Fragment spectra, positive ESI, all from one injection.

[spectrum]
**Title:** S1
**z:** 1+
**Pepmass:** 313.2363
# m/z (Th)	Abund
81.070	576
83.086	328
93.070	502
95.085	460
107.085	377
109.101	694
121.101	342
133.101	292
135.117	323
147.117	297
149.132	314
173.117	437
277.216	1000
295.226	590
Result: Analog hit: FA 18:2;O3 | [M+H-H2O]+ | delta +2.0157 | +H2. That gives C18H33O4+. Most simply two more hydrogens (a reduced form), position undetermined. The formula is firmer than the structure. RT = 3.5 min.
Peak formulas, by exact mass: 81.070: C6H9+ | 83.086: C6H11+ | 93.070: C7H9+ | 95.085: C7H11+ | 107.085: C8H11+ | 109.101: C8H13+ | 121.101: C9H13+ | 133.101: C10H13+ | 135.117: C10H15+ | 147.117: C11H15+ | 149.132: C11H17+ | 277.216: C18H29O2+ | 295.226: C18H31O3+

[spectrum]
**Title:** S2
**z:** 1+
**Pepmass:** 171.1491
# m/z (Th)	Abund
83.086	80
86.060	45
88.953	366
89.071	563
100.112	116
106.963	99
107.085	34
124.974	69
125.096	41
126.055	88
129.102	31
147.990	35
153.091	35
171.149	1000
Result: Ion C9H19N2O+, likely [M+H]+ of C9H18N2O; structure open. Estimated probability 0.94. RT = 3.2 min.
Peak formulas, by exact mass: 83.086: C6H11+ | 86.060: C4H8NO+ | 89.071: C3H9N2O+ | 100.112: C6H14N+ | 107.085: C8H11+ | 125.096: C8H13O+ | 129.102: C6H13N2O+ | 171.149: precursor
Ranked candidates for C9H18N2O [M+H]+: 2-amino-N-cyclohexylpropanamide, CC(N)C(=O)NC1CCCCC1: 0.14 | 1-Cyclohexyl-3-ethylurea, CCNC(=O)NC1CCCCC1: 0.06 | none of these: 0.80

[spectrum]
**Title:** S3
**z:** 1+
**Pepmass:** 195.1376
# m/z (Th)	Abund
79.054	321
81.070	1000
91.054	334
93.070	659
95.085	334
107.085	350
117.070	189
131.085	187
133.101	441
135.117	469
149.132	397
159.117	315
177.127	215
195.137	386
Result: Composition C12H19O2+; not identified further. Estimated probability 1.00. RT = 3.5 min.
Peak formulas, by exact mass: 79.054: C6H7+ | 81.070: C6H9+ | 91.054: C7H7+ | 93.070: C7H9+ | 95.085: C7H11+ | 107.085: C8H11+ | 117.070: C9H9+ | 131.085: C10H11+ | 133.101: C10H13+ | 135.117: C10H15+ | 149.132: C11H17+ | 159.117: C12H15+ | 177.127: C12H17O+ | 195.137: precursor

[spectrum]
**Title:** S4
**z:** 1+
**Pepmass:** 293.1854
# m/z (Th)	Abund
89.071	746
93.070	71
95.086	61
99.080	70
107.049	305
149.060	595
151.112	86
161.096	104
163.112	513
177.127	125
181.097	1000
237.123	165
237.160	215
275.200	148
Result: Ion C16H25N2O3+, likely [M+H]+ of C16H24N2O3; structure open. Class: Benzene and substituted derivatives. Estimated probability 0.90. RT = 4.2 min.
Peak formulas, by exact mass: 89.071: C3H9N2O+ | 93.070: C7H9+ | 95.086: C7H11+ | 99.080: C6H11O+ | 107.049: C7H7O+ | 149.060: C9H9O2+ | 151.112: C10H15O+ | 161.096: C11H13O+ | 163.112: C11H15O+ | 177.127: C12H17O+ | 181.097: C9H13N2O2+ | 237.123: C12H17N2O3+ | 237.160: C13H21N2O2+
Ranked candidates for C16H24N2O3 [M+H]+: CCC(=O)NNC(=O)CCc1ccc(O)c(C(C)(C)C)c1 (in silico): 0.19 | none of these: 0.81

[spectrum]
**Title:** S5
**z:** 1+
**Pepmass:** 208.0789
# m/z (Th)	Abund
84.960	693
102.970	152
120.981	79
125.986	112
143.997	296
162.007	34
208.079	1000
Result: Not annotated. RT = 3.8 min

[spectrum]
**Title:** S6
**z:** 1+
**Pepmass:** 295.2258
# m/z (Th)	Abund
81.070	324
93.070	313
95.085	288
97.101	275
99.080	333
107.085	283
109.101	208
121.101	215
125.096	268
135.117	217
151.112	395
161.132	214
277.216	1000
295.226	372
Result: Composition C18H31O3+; not identified further. Estimated probability 1.00. RT = 3.5 min.
Peak formulas, by exact mass: 81.070: C6H9+ | 93.070: C7H9+ | 95.085: C7H11+ | 97.101: C7H13+ | 99.080: C6H11O+ | 107.085: C8H11+ | 109.101: C8H13+ | 121.101: C9H13+ | 125.096: C8H13O+ | 135.117: C10H15+ | 151.112: C10H15O+ | 161.132: C12H17+ | 277.216: C18H29O2+ | 295.226: precursor

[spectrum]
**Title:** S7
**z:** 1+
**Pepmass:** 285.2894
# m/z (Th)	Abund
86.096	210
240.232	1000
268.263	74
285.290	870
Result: Ion C17H37N2O+, likely [M+H]+ of C17H36N2O; structure open. Estimated probability 0.88. RT = 4.0 min.
Peak formulas, by exact mass: 86.096: C5H12N+ | 240.232: C15H30NO+ | 268.263: C17H34NO+ | 285.290: precursor

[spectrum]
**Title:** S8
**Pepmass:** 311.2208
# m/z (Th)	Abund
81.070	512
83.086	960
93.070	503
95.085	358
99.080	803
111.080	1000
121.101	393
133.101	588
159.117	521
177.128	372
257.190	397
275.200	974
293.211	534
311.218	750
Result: Unassigned. RT = 3.9 min

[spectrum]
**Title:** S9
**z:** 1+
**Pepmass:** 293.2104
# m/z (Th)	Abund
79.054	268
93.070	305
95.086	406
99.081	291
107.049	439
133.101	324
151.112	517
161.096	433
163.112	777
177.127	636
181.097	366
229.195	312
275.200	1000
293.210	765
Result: Composition C18H29O3+; not identified further. Estimated probability 1.00. RT = 4.2 min.
Peak formulas, by exact mass: 79.054: C6H7+ | 93.070: C7H9+ | 95.086: C7H11+ | 99.081: C6H11O+ | 107.049: C7H7O+ | 133.101: C10H13+ | 151.112: C10H15O+ | 161.096: C11H13O+ | 163.112: C11H15O+ | 177.127: C12H17O+ | 229.195: C17H25+ | 275.200: C18H27O2+ | 293.210: precursor

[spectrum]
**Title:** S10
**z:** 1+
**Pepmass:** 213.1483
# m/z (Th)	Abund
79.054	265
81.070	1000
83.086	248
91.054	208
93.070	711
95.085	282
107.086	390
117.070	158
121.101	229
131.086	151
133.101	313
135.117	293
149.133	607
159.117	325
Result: Composition C12H21O3+; not identified further. Estimated probability 1.00. RT = 3.5 min.
Peak formulas, by exact mass: 79.054: C6H7+ | 81.070: C6H9+ | 83.086: C6H11+ | 91.054: C7H7+ | 93.070: C7H9+ | 95.085: C7H11+ | 107.086: C8H11+ | 117.070: C9H9+ | 121.101: C9H13+ | 131.086: C10H11+ | 133.101: C10H13+ | 135.117: C10H15+ | 149.133: C11H17+ | 159.117: C12H15+

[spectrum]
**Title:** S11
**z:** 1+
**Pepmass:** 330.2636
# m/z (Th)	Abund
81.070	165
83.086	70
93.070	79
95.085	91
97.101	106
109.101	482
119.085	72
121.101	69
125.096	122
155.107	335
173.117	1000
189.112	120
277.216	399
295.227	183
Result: Composition C18H36NO4+; not identified further. Estimated probability 1.00. RT = 3.5 min.
Peak formulas, by exact mass: 81.070: C6H9+ | 83.086: C6H11+ | 93.070: C7H9+ | 95.085: C7H11+ | 97.101: C7H13+ | 109.101: C8H13+ | 119.085: C9H11+ | 121.101: C9H13+ | 125.096: C8H13O+ | 155.107: C9H15O2+ | 173.117: C9H17O3+ | 189.112: C9H17O4+ | 277.216: C18H29O2+ | 295.227: C18H31O3+

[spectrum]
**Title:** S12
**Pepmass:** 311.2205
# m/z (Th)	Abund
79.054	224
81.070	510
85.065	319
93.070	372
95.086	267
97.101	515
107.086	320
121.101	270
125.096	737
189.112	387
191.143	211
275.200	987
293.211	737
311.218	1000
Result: No confident match or formula. RT = 3.7 min

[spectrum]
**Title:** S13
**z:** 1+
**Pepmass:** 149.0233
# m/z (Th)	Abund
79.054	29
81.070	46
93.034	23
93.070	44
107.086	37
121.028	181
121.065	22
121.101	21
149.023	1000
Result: Composition C8H5O3+; not identified further. Estimated probability 1.00. RT = 3.6 min.
Peak formulas, by exact mass: 93.034: C6H5O+ | 121.028: C7H5O2+ | 149.023: precursor

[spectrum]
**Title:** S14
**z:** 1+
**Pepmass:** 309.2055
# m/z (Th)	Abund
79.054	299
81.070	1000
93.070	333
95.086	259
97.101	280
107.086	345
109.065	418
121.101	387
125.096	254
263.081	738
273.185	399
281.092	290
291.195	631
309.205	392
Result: Composition C18H29O4+; not identified further. Estimated probability 0.96. RT = 3.0 min.
Peak formulas, by exact mass: 79.054: C6H7+ | 81.070: C6H9+ | 93.070: C7H9+ | 95.086: C7H11+ | 97.101: C7H13+ | 107.086: C8H11+ | 109.065: C7H9O+ | 121.101: C9H13+ | 125.096: C8H13O+ | 273.185: C18H25O2+ | 291.195: C18H27O3+ | 309.205: precursor

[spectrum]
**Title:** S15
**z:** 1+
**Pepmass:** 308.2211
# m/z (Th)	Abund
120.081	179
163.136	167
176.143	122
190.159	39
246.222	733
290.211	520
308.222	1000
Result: Ion C18H30NO3+, likely [M+H]+ of C18H29NO3; structure open. Estimated probability 0.86. RT = 4.1 min.
Peak formulas, by exact mass: 120.081: C8H10N+ | 163.136: C11H17N+• | 176.143: C12H18N+ | 190.159: C13H20N+ | 246.222: C17H28N+ | 290.211: C18H28NO2+ | 308.222: precursor

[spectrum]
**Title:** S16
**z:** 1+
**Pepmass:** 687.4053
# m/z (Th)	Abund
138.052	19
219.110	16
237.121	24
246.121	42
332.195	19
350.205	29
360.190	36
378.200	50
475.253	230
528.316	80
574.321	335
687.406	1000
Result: Ion C33H56N6NaO8+, likely [M+Na]+ of C33H56N6O8; structure open. Class: Polypeptides. Estimated probability 0.97. RT = 3.3 min.
Peak formulas, by exact mass: 138.052: C5H9NNaO2+ | 219.110: C10H16N2NaO2+ | 237.121: C10H18N2NaO3+ | 246.121: C11H17N3NaO2+ | 687.406: precursor

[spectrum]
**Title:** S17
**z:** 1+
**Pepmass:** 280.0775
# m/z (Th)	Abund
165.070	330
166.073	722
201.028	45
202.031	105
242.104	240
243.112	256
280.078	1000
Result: No annotation. RT = 3.7 min

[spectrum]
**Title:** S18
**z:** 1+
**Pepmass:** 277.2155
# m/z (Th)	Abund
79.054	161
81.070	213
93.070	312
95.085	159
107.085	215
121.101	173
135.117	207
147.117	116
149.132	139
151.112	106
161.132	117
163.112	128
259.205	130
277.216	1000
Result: Composition C18H29O2+; not identified further. Estimated probability 1.00. RT = 3.5 min.
Peak formulas, by exact mass: 79.054: C6H7+ | 81.070: C6H9+ | 93.070: C7H9+ | 95.085: C7H11+ | 107.085: C8H11+ | 121.101: C9H13+ | 135.117: C10H15+ | 147.117: C11H15+ | 149.132: C11H17+ | 151.112: C10H15O+ | 161.132: C12H17+ | 163.112: C11H15O+ | 259.205: C18H27O+ | 277.216: precursor

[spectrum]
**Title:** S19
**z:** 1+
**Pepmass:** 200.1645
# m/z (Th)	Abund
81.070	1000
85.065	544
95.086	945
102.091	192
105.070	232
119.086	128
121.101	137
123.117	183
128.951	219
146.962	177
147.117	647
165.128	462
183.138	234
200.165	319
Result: Composition C11H22NO2+; not identified further. Estimated probability 0.96. RT = 3.0 min.
Peak formulas, by exact mass: 81.070: C6H9+ | 85.065: C5H9O+ | 95.086: C7H11+ | 102.091: C5H12NO+ | 105.070: C8H9+ | 119.086: C9H11+ | 121.101: C9H13+ | 123.117: C9H15+ | 147.117: C11H15+ | 165.128: C11H17O+ | 183.138: C11H19O2+ | 200.165: precursor

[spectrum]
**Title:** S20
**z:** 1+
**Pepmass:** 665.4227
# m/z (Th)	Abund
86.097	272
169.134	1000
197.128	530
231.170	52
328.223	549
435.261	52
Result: Ion C33H57N6O8+, likely [M+H]+ of C33H56N6O8; structure open. Class: Polypeptides. Estimated probability 0.98. RT = 3.3 min.
Peak formulas, by exact mass: 86.097: C5H12N+ | 169.134: C9H17N2O+ | 197.128: C10H17N2O2+ | 231.170: C11H23N2O3+ | 328.223: C16H30N3O4+ | 435.261: C22H35N4O5+

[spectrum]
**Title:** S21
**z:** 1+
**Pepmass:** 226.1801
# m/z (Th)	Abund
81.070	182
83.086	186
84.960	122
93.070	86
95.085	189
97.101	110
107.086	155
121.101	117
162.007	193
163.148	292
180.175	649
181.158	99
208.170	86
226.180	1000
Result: Composition C13H24NO2+; not identified further. Estimated probability 1.00. RT = 3.4 min.
Peak formulas, by exact mass: 81.070: C6H9+ | 83.086: C6H11+ | 93.070: C7H9+ | 95.085: C7H11+ | 97.101: C7H13+ | 107.086: C8H11+ | 121.101: C9H13+ | 163.148: C12H19+ | 180.175: C12H22N+ | 181.158: C12H21O+ | 208.170: C13H22NO+ | 226.180: precursor

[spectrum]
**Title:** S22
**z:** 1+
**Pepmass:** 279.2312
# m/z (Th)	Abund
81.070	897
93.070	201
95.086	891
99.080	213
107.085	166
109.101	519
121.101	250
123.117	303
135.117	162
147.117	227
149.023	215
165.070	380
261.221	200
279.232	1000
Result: Composition C18H31O2+; not identified further. Class: Fatty Acyls. May be an in-source fragment. Estimated probability 1.00. RT = 4.1 min.
Peak formulas, by exact mass: 81.070: C6H9+ | 93.070: C7H9+ | 95.086: C7H11+ | 99.080: C6H11O+ | 107.085: C8H11+ | 109.101: C8H13+ | 121.101: C9H13+ | 123.117: C9H15+ | 135.117: C10H15+ | 147.117: C11H15+ | 261.221: C18H29O+ | 279.232: precursor

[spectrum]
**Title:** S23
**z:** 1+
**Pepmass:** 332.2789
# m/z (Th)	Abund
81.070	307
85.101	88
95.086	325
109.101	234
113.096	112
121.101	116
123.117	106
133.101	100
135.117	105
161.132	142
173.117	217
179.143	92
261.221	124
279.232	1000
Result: Ion C18H38NO4+, likely [M+NH4]+ of C18H34O4; structure open. Estimated probability 0.95. RT = 4.1 min.
Peak formulas, by exact mass: 81.070: C6H9+ | 85.101: C6H13+ | 95.086: C7H11+ | 109.101: C8H13+ | 113.096: C7H13O+ | 121.101: C9H13+ | 123.117: C9H15+ | 133.101: C10H13+ | 135.117: C10H15+ | 161.132: C12H17+ | 173.117: C9H17O3+ | 179.143: C12H19O+ | 261.221: C18H29O+ | 279.232: C18H31O2+

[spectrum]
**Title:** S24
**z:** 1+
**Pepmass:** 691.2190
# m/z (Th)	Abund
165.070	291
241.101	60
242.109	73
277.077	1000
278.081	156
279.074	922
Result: No annotation. RT = 3.7 min

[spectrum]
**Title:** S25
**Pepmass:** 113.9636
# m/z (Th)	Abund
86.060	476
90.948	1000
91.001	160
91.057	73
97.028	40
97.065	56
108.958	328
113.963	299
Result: Unknown. RT = 4.2 min

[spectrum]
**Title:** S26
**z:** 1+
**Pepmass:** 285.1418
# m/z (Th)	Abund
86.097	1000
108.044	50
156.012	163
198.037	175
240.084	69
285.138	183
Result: [M+H]+ of C17H20N2S: Promethazine, CC(CN1c2ccccc2Sc2ccccc21)N(C)C. Class: Benzothiazines. Estimated probability 0.92. RT = 3.2 min.
Peak formulas, by exact mass: 86.097: C5H12N+ | 198.037: C12H8NS+ | 240.084: C15H14NS+
Ranked candidates for C17H20N2S [M+H]+: Promethazine, CC(CN1c2ccccc2Sc2ccccc21)N(C)C: 0.92 | Isopromethazine, CC(CN(C)C)N1c2ccccc2Sc2ccccc21: 0.03 | none of these: 0.05

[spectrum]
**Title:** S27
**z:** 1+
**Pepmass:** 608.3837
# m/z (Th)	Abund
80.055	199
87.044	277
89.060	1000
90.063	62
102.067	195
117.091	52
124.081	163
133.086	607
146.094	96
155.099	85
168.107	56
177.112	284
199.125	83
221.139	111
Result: [M+NH4]+ of C26H54O14: HO-PEG13-OH, OCCOCCOCCOCCOCCOCCOCCOCCOCCOCCOCCOCCOCCO. Class: Organooxygen compounds. Estimated probability 0.93. RT = 3.6 min.
Peak formulas, by exact mass: 87.044: C4H7O2+ | 89.060: C4H9O2+ | 117.091: C6H13O2+ | 133.086: C6H13O3+ | 177.112: C8H17O4+ | 221.139: C10H21O5+
Ranked candidates for C26H54O14 [M+NH4]+: HO-PEG13-OH, OCCOCCOCCOCCOCCOCCOCCOCCOCCOCCOCCOCCOCCO: 0.93 | none of these: 0.07

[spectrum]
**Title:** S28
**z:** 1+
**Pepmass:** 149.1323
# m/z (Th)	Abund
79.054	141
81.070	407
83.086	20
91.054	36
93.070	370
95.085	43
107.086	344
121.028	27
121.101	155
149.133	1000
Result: Composition C11H17+; not identified further. Estimated probability 1.00. RT = 3.7 min.
Peak formulas, by exact mass: 79.054: C6H7+ | 81.070: C6H9+ | 83.086: C6H11+ | 91.054: C7H7+ | 93.070: C7H9+ | 95.085: C7H11+ | 107.086: C8H11+ | 121.101: C9H13+ | 149.133: precursor

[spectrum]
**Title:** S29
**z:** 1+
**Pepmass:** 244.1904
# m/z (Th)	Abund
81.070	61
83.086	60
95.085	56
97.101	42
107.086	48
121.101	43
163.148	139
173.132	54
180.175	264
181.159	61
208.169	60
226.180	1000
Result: Ion C13H26NO3+, likely [M+H]+ of C13H25NO3; structure open. Class: Fatty Acyls. Estimated probability 0.99. RT = 3.4 min.
Peak formulas, by exact mass: 81.070: C6H9+ | 83.086: C6H11+ | 95.085: C7H11+ | 97.101: C7H13+ | 107.086: C8H11+ | 121.101: C9H13+ | 163.148: C12H19+ | 173.132: C13H17+ | 180.175: C12H22N+ | 181.159: C12H21O+ | 208.169: C13H22NO+ | 226.180: C13H24NO2+
Ranked candidates for C13H25NO3 [M+H]+: 13-amino-13-oxotridecanoic acid, NC(=O)CCCCCCCCCCCC(=O)O (in silico): 0.21 | none of these: 0.79

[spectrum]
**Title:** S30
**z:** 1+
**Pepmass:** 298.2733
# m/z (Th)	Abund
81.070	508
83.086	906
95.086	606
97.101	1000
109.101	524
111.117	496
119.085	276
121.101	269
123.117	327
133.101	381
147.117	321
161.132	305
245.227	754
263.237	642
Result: Composition C18H36NO2+; not identified further. Estimated probability 1.00. RT = 3.9 min.
Peak formulas, by exact mass: 81.070: C6H9+ | 83.086: C6H11+ | 95.086: C7H11+ | 97.101: C7H13+ | 109.101: C8H13+ | 111.117: C8H15+ | 119.085: C9H11+ | 121.101: C9H13+ | 123.117: C9H15+ | 133.101: C10H13+ | 147.117: C11H15+ | 161.132: C12H17+ | 245.227: C18H29+ | 263.237: C18H31O+

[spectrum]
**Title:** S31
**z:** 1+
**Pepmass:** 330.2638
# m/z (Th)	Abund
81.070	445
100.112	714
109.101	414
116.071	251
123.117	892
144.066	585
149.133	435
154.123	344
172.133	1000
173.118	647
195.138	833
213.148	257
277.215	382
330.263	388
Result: Composition C18H36NO4+; not identified further. Estimated probability 0.99. RT = 3.1 min.
Peak formulas, by exact mass: 81.070: C6H9+ | 100.112: C6H14N+ | 109.101: C8H13+ | 116.071: C5H10NO2+ | 123.117: C9H15+ | 144.066: C6H10NO3+ | 149.133: C11H17+ | 154.123: C9H16NO+ | 172.133: C9H18NO2+ | 173.118: C9H17O3+ | 213.148: C12H21O3+ | 277.215: C18H29O2+ | 330.263: precursor

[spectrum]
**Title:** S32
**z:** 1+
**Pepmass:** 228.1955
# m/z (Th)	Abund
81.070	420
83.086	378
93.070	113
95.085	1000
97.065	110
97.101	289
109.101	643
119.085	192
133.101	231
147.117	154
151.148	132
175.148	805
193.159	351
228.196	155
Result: Composition C13H26NO2+; not identified further. Class: Fatty Acyls. Estimated probability 1.00. RT = 3.7 min.
Peak formulas, by exact mass: 81.070: C6H9+ | 83.086: C6H11+ | 93.070: C7H9+ | 95.085: C7H11+ | 97.065: C6H9O+ | 97.101: C7H13+ | 109.101: C8H13+ | 119.085: C9H11+ | 133.101: C10H13+ | 147.117: C11H15+ | 151.148: C11H19+ | 175.148: C13H19+ | 193.159: C13H21O+ | 228.196: precursor

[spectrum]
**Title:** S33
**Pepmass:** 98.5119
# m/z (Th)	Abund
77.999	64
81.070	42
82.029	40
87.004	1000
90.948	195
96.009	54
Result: Not annotated. RT = 4.3 min

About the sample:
Sample origin: Homo sapiens
Mass spectrometer: Q Exactive
Preparation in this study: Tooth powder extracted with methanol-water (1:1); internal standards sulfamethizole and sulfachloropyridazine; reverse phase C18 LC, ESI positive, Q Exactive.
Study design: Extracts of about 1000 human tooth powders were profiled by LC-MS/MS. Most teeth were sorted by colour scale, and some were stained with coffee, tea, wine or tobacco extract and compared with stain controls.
Material: tooth powder
Method: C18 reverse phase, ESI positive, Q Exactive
Extract: methanol-water (1:1)
Clinical group: no disease reported
Data set: phase2 1000 teeth
